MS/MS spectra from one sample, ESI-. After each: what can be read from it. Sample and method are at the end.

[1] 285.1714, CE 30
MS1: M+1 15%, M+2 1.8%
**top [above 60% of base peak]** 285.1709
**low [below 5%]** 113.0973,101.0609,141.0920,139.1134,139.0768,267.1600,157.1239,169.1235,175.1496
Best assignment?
C15H25O5-; most likely C15H26O5 as [M-H]-. No structure assigned. Confidence 0.97. Retention time: 5.9 min.
Annotated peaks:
101.0609 C5H9O2- (loss of C10H16O3)
113.0973 C7H13O- (loss of C8H12O4)
139.0768 C8H11O2- (loss of C7H14O3)
139.1134 C9H15O- (loss of C6H10O4)
141.0920 C8H13O2- (loss of C7H12O3)
157.1239 C9H17O2- (loss of C6H8O3)
169.1235 C10H17O2- (loss of C5H8O3)
175.1496 C13H19- (loss of C2H6O5)
267.1600 C15H23O4- (loss of H2O)
285.1709 precursor

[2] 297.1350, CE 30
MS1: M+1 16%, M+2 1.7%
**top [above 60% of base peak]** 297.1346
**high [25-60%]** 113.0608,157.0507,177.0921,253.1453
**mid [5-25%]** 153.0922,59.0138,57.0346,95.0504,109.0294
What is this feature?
C15H21O6-; most likely C15H22O6 as [M-H]-. No structure assigned. Confidence 0.98. Retention time: 5.9 min.
Annotated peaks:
57.0346 C3H5O-
59.0138 C2H3O2-
95.0504 C6H7O-
109.0294 C6H5O2- (loss of C9H16O4)
113.0608 C6H9O2- (loss of C9H12O4)
153.0922 C9H13O2- (loss of C6H8O4)
157.0507 C7H9O4- (loss of C8H12O2)
177.0921 C11H13O2- (loss of C4H8O4)
253.1453 C14H21O4- (loss of CO2)
297.1346 precursor

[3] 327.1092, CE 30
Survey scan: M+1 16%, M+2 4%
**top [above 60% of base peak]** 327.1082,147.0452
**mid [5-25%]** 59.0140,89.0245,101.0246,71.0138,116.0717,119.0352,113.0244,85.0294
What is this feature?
C15H19O8-; most likely C15H20O8 as [M-H]-. No structure assigned. Confidence 0.97. Retention time: 5.9 min.
Possible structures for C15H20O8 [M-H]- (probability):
O=C(O)C(Cc1ccccc1)OC1OC(CO)C(O)C(O)C1O (in silico), p=0.22
none of these, p=0.78
Annotated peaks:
59.0140 C2H3O2-
71.0138 C3H3O2-
85.0294 C4H5O2-
89.0245 C3H5O3-
101.0246 C4H5O3-
113.0244 C5H5O3-
119.0352 C4H7O4-
147.0452 C9H7O2- (loss of C6H12O6)
327.1082 precursor

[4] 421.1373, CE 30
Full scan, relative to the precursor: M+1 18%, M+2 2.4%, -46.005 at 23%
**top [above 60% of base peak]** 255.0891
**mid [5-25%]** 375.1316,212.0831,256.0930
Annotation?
Ion formula C18H21N4O8-; adduct and structure open. Confidence 1.00. Retention time: 5.9 min.
Annotated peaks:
212.0831 C12H10N3O-
255.0891 C13H11N4O2- (loss of C5H10O6)
375.1316 C17H19N4O6- (loss of CH2O2)

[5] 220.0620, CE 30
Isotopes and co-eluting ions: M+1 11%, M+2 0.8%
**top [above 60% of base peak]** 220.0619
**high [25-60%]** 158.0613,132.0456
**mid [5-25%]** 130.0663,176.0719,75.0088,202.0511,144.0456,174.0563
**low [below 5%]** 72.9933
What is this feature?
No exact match. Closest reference: Indolelactic acid, O=C(O)C(O)Cc1c[nH]c2ccccc12 ([M-H]- 204.0666), shifted by +15.9949 (+O). Formula C11H11NO4, [M-H]-. The formula is firmer than the structure. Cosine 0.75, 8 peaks. Retention time: 6.0 min.
Annotated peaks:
72.9933 C2HO3- (loss of C9H9NO)
75.0088 C2H3O3- (loss of C9H7NO)
130.0663 C9H8N- (loss of C2H2O4)
132.0456 C8H6NO- (loss of C3H4O3)
144.0456 C9H6NO- (loss of C2H4O3)
158.0613 C10H8NO- (loss of CH2O3)
174.0563 C10H8NO2- (loss of CH2O2)
202.0511 C11H8NO3- (loss of H2O)
220.0619 precursor

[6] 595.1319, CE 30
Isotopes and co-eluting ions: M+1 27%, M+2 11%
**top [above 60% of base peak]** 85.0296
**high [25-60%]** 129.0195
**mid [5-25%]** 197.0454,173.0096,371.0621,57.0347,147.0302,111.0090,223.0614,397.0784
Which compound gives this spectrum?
C26H27O16-; most likely C26H28O16 as [M-H]-. No structure assigned. Confidence 1.00. Retention time: 6.0 min.
Possible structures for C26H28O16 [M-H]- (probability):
COc1cc(C=CC(=O)OC(C(=O)O)C(O)C(O)C(OC(=O)c2cc(OC)c(O)c(OC)c2)C(=O)O)cc(OC)c1O (in silico), p=0.12
none of these, p=0.88
Annotated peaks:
57.0347 C3H5O-
85.0296 C4H5O2-
111.0090 C5H3O3-
129.0195 C5H5O4-
147.0302 C5H7O5-
173.0096 C6H5O6-
197.0454 C9H9O5-
223.0614 C11H11O5-
371.0621 C15H15O11-
397.0784 C17H17O11- (loss of C9H10O5)

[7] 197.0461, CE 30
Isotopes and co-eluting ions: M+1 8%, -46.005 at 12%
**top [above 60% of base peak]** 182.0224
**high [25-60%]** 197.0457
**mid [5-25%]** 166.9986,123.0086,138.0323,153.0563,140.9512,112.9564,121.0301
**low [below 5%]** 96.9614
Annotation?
Level 2: Syringic acid | C9H10O5 | [M-H]- | C(=O)(O)c1cc(OC)c(O)c(OC)c1. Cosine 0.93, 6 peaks. Possibly an in-source product of scan 6. Retention time: 6.0 min.
Annotated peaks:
121.0301 C7H5O2- (loss of C2H4O3)
138.0323 C7H6O3-•
153.0563 C8H9O3- (loss of CO2)
182.0224 C8H6O5-•
197.0457 precursor

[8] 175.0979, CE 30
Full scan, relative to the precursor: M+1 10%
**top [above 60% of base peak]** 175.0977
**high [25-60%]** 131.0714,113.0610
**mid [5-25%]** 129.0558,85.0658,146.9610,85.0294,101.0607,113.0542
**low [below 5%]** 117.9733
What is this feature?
Ion formula C8H15O4-; adduct and structure open. Confidence 1.00. Retention time: 6.0 min.
Annotated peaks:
85.0294 C4H5O2- (loss of C4H10O2)
85.0658 C5H9O- (loss of C3H6O3)
101.0607 C5H9O2- (loss of C3H6O2)
113.0610 C6H9O2- (loss of C2H6O2)
129.0558 C6H9O3- (loss of C2H6O)
131.0714 C6H11O3- (loss of C2H4O)
175.0977 precursor

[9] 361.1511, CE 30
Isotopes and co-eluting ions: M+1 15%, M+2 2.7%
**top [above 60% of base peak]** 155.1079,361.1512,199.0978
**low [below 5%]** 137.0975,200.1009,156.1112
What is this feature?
C16H25O9-; most likely C16H26O9 as [M-H]-. No structure assigned. Confidence 0.98. Retention time: 6.0 min.
Possible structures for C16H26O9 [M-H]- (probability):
CC(=CCCC(C)CC(=O)O)C(=O)OC1OC(CO)C(O)C(O)C1O (in silico), p=0.07
CC(CC=CCC(C)C(=O)OC1OC(CO)C(O)C(O)C1O)C(=O)O (in silico), p=0.03
none of these, p=0.90
Annotated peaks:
155.1079 C9H15O2-
199.0978 C10H15O4- (loss of C6H10O5)
361.1512 precursor

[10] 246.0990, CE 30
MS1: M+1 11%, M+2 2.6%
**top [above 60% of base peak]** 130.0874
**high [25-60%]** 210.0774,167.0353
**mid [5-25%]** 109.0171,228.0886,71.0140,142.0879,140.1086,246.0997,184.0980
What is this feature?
C10H16NO6-; most likely C10H17NO6 as [M-H]-. No structure assigned. Confidence 0.97. Retention time: 6.1 min.
Possible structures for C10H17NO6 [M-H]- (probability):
CCC(C)C(NC(=O)CC(O)C(=O)O)C(=O)O, p=0.23
CCC(C)C(NC(=O)C(O)CC(=O)O)C(=O)O (in silico), p=0.05
none of these, p=0.72
Annotated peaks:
71.0140 C3H3O2- (loss of C7H13NO4)
109.0171 C5H3NO2-•
130.0874 C6H12NO2- (loss of C4H4O4)
140.1086 C8H14NO- (loss of C2H2O5)
142.0879 C7H12NO2- (loss of C3H4O4)
167.0353 C8H7O4- (loss of C2H9NO2)
184.0980 C9H14NO3- (loss of CH2O3)
210.0774 C10H12NO4- (loss of 2 H2O)
228.0886 C10H14NO5- (loss of H2O)
246.0997 precursor

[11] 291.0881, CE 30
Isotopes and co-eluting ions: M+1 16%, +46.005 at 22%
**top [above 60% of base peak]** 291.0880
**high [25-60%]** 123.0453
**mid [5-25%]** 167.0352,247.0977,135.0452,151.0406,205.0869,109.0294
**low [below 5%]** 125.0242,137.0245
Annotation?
Ion formula C15H15O6-; adduct and structure open. Confidence 1.00. Retention time: 6.1 min.
Annotated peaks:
109.0294 C6H5O2- (loss of C9H10O4)
123.0453 C7H7O2- (loss of C8H8O4)
125.0242 C6H5O3- (loss of C9H10O3)
135.0452 C8H7O2- (loss of C7H8O4)
137.0245 C7H5O3- (loss of C8H10O3)
151.0406 C8H7O3- (loss of C7H8O3)
167.0352 C8H7O4- (loss of C7H8O2)
205.0869 C12H13O3- (loss of C3H2O3)
247.0977 C14H15O4- (loss of CO2)
291.0880 precursor

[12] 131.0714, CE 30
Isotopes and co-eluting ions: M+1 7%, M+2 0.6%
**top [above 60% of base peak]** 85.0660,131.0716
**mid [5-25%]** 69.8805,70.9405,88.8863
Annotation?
Ion formula C6H11O3-; adduct and structure open. Confidence 1.00. Retention time: 6.1 min.
Annotated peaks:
85.0660 C5H9O- (loss of CH2O2)
131.0716 precursor

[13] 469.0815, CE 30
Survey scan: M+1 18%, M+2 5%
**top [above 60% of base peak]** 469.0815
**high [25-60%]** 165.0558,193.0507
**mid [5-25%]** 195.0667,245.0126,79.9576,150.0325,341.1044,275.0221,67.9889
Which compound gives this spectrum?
C20H21O11S-; most likely C20H22O11S as [M-H]-. No structure assigned. Confidence 1.00. Retention time: 6.2 min.
Possible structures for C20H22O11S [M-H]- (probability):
COc1cc(C=CC(=O)O)ccc1OC(CO)C(O)c1ccc(OS(=O)(=O)O)c(OC)c1, p=0.43
G(8-O-4)FA sulfate, COc1cc(C(OS(=O)(=O)O)C(CO)Oc2ccc(C=CC(=O)O)cc2OC)ccc1O, p=0.36
none of these, p=0.21
Annotated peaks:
150.0325 C8H6O3-•
165.0558 C9H9O3-
193.0507 C10H9O4-
195.0667 C10H11O4-
245.0126 C9H9O6S-
275.0221 C10H11O7S- (loss of C10H10O4)
341.1044 C19H17O6- (loss of CH4O5S)
469.0815 precursor

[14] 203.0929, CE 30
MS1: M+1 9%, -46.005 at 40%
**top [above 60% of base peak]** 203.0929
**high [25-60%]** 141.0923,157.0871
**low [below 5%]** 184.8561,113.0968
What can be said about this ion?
Ion formula C9H15O5-; adduct and structure open. Confidence 1.00. Retention time: 6.2 min.
Annotated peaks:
113.0968 C7H13O- (loss of C2H2O4)
141.0923 C8H13O2- (loss of CH2O3)
157.0871 C8H13O3- (loss of CH2O2)
203.0929 precursor

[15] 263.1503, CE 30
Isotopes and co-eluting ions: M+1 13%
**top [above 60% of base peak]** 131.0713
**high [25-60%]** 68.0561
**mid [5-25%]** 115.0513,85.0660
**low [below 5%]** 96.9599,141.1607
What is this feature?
Ion formula C12H23O6-; adduct and structure open. Confidence 0.99. Retention time: 6.2 min.
Annotated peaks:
85.0660 C5H9O- (loss of C7H14O5)
131.0713 C6H11O3- (loss of C6H12O3)

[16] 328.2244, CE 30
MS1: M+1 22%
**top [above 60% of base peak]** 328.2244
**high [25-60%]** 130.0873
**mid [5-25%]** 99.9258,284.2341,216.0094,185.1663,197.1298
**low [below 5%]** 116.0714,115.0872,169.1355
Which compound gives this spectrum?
C16H30N3O4-; most likely C16H31N3O4 as [M-H]-. No structure assigned. Confidence 0.95. Retention time: 6.2 min.
Possible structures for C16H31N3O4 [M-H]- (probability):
Val-Val-Ile, CCC(C)C(NC(=O)C(NC(=O)C(N)C(C)C)C(C)C)C(=O)O, p=0.10
Val-Val-Leu, CC(C)CC(NC(=O)C(NC(=O)C(N)C(C)C)C(C)C)C(=O)O, p=0.09
none of these, p=0.81
Annotated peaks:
115.0872 C5H11N2O-
116.0714 C5H10NO2-
130.0873 C6H12NO2- (loss of C10H18N2O2)
185.1663 C10H21N2O- (loss of C6H9NO3)
197.1298 C10H17N2O2- (loss of C6H13NO2)
284.2341 C15H30N3O2- (loss of CO2)
328.2244 precursor

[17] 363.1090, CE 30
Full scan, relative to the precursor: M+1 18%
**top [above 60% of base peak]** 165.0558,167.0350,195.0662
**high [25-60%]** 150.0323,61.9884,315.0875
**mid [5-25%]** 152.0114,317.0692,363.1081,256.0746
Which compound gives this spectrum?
Ion formula C18H19O8-; adduct and structure open. Confidence 1.00. Retention time: 6.2 min.
Annotated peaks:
150.0323 C8H6O3-•
152.0114 C7H4O4-•
165.0558 C9H9O3- (loss of C9H10O5)
167.0350 C8H7O4- (loss of C10H12O4)
195.0662 C10H11O4- (loss of C8H8O4)
256.0746 C15H12O4-•
315.0875 C17H15O6- (loss of CH4O2)
363.1081 precursor

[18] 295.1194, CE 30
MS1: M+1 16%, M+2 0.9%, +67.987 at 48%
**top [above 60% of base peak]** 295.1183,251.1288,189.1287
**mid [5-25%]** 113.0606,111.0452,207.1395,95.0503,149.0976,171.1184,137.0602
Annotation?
C15H19O6-; most likely C15H20O6 as [M-H]-. No structure assigned. Confidence 0.97. Retention time: 6.3 min.
Possible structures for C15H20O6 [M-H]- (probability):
CC(C=CC1(O)C2(C)CC(O)CC1(C)C(=O)O2)=CC(=O)O, p=0.10
none of these, p=0.90
Annotated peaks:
95.0503 C6H7O-
111.0452 C6H7O2- (loss of C9H12O4)
113.0606 C6H9O2- (loss of C9H10O4)
137.0602 C8H9O2- (loss of C7H10O4)
149.0976 C10H13O- (loss of C5H6O5)
171.1184 C13H15- (loss of C2H4O6)
189.1287 C13H17O- (loss of C2H2O5)
207.1395 C13H19O2- (loss of C2O4)
251.1288 C14H19O4- (loss of CO2)
295.1183 precursor

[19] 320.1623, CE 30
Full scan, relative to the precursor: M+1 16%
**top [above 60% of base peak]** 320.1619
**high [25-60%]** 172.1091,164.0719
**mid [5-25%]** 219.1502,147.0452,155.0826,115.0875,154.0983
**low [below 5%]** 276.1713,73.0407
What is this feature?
Ion formula C16H22N3O4-; adduct and structure open. Confidence 1.00. Retention time: 6.3 min.
Annotated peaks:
73.0407 C2H5N2O-
115.0875 C5H11N2O-
147.0452 C9H7O2- (loss of C7H15N3O2)
154.0983 C7H12N3O- (loss of C9H10O3)
155.0826 C7H11N2O2- (loss of C9H11NO2)
164.0719 C9H10NO2- (loss of C7H12N2O2)
172.1091 C7H14N3O2- (loss of C9H8O2)
219.1502 C13H19N2O- (loss of C3H3NO3)
276.1713 C15H22N3O2- (loss of CO2)
320.1619 precursor

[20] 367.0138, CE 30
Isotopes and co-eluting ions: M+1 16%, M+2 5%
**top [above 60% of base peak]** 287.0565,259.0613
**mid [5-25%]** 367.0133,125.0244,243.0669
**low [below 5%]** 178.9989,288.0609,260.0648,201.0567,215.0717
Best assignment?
C15H11O9S-; most likely C15H12O9S as [M-H]-. No structure assigned. Confidence 1.00. Retention time: 6.3 min.
Annotated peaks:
125.0244 C6H5O3-
243.0669 C14H11O4- (loss of CO5S)
259.0613 C14H11O5- (loss of CO4S)
287.0565 C15H11O6- (loss of SO3)
367.0133 precursor

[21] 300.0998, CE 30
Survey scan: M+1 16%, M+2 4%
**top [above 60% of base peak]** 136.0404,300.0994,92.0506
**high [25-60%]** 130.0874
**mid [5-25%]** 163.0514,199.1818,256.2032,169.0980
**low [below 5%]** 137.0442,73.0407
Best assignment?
Ion formula C15H14N3O4-; adduct and structure open. Confidence 0.93. Retention time: 6.4 min.
Annotated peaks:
92.0506 C6H6N-
136.0404 C7H6NO2- (loss of C8H8N2O2)
163.0514 C8H7N2O2- (loss of C7H7NO2)
300.0994 precursor

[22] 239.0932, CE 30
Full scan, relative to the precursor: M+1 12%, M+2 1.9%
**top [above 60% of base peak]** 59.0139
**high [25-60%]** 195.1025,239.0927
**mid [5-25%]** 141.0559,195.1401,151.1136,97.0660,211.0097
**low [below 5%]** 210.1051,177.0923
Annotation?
C12H15O5-; most likely C12H16O5 as [M-H]-. No structure assigned. Confidence 0.99. Retention time: 6.4 min.
Possible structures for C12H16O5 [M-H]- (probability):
O=C(O)CC=CCC1C(=O)CCC1CC(=O)O (in silico), p=0.12
2-carboxyethyl-5-furanpentanoic acid, O=C(O)CCCCc1ccc(CCC(=O)O)o1, p=0.07
O=C(O)CC1CCC2OC3CC2(CCC3=O)O1, p=0.07
O=C(O)CC1CCC2OC3CC2(CC2OC23)O1, p=0.05
3-methyl-5-carboxypropyl-2-furanpropanoic acid, Cc1cc(CCCC(=O)O)oc1CCC(=O)O, p=0.03
none of these, p=0.66
Annotated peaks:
59.0139 C2H3O2- (loss of C10H12O3)
97.0660 C6H9O- (loss of C6H6O4)
141.0559 C7H9O3- (loss of C5H6O2)
151.1136 C10H15O- (loss of C2O4)
195.1025 C11H15O3- (loss of CO2)
239.0927 precursor

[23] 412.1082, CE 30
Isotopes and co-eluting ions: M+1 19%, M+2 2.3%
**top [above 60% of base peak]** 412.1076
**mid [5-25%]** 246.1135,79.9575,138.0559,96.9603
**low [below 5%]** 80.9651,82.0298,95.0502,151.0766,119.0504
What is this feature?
The ion is best explained as C18H22NO8S-. Retention time: 6.4 min.
Annotated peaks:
80.9651 HO3S-
82.0298 C4H4NO-
95.0502 C6H7O-
96.9603 HO4S-
119.0504 C8H7O-
138.0559 C7H8NO2-
151.0766 C9H11O2-
246.1135 C14H16NO3- (loss of C4H6O5S)
412.1076 precursor

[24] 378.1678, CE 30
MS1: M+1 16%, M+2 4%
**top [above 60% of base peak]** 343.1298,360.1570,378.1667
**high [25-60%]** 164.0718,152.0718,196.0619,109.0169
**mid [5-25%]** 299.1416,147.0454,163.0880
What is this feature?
Ion formula C18H24N3O6-; adduct and structure open. Confidence 1.00. Retention time: 6.4 min.
Annotated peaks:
109.0169 C5H3NO2-•
147.0454 C9H7O2-
152.0718 C8H10NO2-
163.0880 C9H11N2O-
164.0718 C9H10NO2-
196.0619 C9H10NO4- (loss of C9H14N2O2)
299.1416 C17H19N2O3- (loss of CH5NO3)
343.1298 C18H19N2O5- (loss of H2O + NH3)
360.1570 C18H22N3O5- (loss of H2O)
378.1667 precursor

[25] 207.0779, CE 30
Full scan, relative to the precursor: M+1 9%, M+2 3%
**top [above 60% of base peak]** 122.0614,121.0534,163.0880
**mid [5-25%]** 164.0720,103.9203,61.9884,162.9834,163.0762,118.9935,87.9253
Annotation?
Best ion formula, uncertain: C10H11N2O3-. Confidence 0.83. Retention time: 6.5 min.
Annotated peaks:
121.0534 C7H7NO-•
122.0614 C7H8NO- (loss of C3H3NO2)
163.0880 C9H11N2O- (loss of CO2)
164.0720 C9H10NO2- (loss of HNCO)

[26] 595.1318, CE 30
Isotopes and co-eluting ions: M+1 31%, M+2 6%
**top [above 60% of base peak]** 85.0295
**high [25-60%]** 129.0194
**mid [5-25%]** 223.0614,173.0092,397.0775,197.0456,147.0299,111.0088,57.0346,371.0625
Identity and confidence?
C26H27O16-; most likely C26H28O16 as [M-H]-. No structure assigned. Confidence 1.00. Retention time: 6.5 min.
Possible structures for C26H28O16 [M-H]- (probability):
COc1cc(C=CC(=O)OC(C(=O)O)C(O)C(O)C(OC(=O)c2cc(OC)c(O)c(OC)c2)C(=O)O)cc(OC)c1O (in silico), p=0.12
none of these, p=0.88
Annotated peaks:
57.0346 C3H5O-
85.0295 C4H5O2-
111.0088 C5H3O3-
129.0194 C5H5O4-
147.0299 C5H7O5-
173.0092 C6H5O6-
197.0456 C9H9O5-
223.0614 C11H11O5-
371.0625 C15H15O11-
397.0775 C17H17O11- (loss of C9H10O5)

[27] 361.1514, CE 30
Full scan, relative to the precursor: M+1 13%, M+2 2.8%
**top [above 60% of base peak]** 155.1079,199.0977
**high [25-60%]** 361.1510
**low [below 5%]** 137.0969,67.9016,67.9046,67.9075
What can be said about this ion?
C16H25O9-; most likely C16H26O9 as [M-H]-. No structure assigned. Confidence 0.98. Retention time: 6.5 min.
Possible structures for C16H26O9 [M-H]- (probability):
CC(=CCCC(C)CC(=O)O)C(=O)OC1OC(CO)C(O)C(O)C1O (in silico), p=0.07
CC(CC=CCC(C)C(=O)OC1OC(CO)C(O)C(O)C1O)C(=O)O (in silico), p=0.03
none of these, p=0.90
Annotated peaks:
155.1079 C9H15O2-
199.0977 C10H15O4- (loss of C6H10O5)
361.1510 precursor

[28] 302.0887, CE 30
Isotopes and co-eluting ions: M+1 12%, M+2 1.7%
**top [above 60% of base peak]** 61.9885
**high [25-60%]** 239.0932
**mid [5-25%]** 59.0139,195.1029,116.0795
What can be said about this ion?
Best ion formula, uncertain: C12H16NO8-. Confidence 0.68. Retention time: 6.5 min.
Annotated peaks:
59.0139 C2H3O2-
195.1029 C11H15O3- (loss of CHNO5)

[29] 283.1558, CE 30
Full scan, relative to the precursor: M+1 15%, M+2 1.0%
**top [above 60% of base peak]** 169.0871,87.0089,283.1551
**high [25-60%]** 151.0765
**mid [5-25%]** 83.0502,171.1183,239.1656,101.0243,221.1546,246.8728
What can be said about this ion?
C15H23O5-; most likely C15H24O5 as [M-H]-. No structure assigned. Confidence 0.94. Retention time: 6.6 min.
Possible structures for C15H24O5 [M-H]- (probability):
Dihydroartemisinin, CC1CCC2C(C)C(O)OC3OC4(C)CCC1C32OO4, p=0.22
none of these, p=0.78
Annotated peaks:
83.0502 C5H7O-
87.0089 C3H3O3- (loss of C12H20O2)
101.0243 C4H5O3- (loss of C11H18O2)
151.0765 C9H11O2- (loss of C6H12O3)
169.0871 C9H13O3- (loss of C6H10O2)
171.1183 C13H15- (loss of C2H8O5)
221.1546 C14H21O2- (loss of CH2O3)
239.1656 C14H23O3- (loss of CO2)
283.1551 precursor

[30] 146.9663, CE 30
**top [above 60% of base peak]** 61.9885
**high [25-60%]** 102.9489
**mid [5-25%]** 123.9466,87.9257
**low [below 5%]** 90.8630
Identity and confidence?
No confident match or formula. Retention time: 6.6 min.

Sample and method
Instrument: Thermo Scientific Q Exactive Plus
MassIVE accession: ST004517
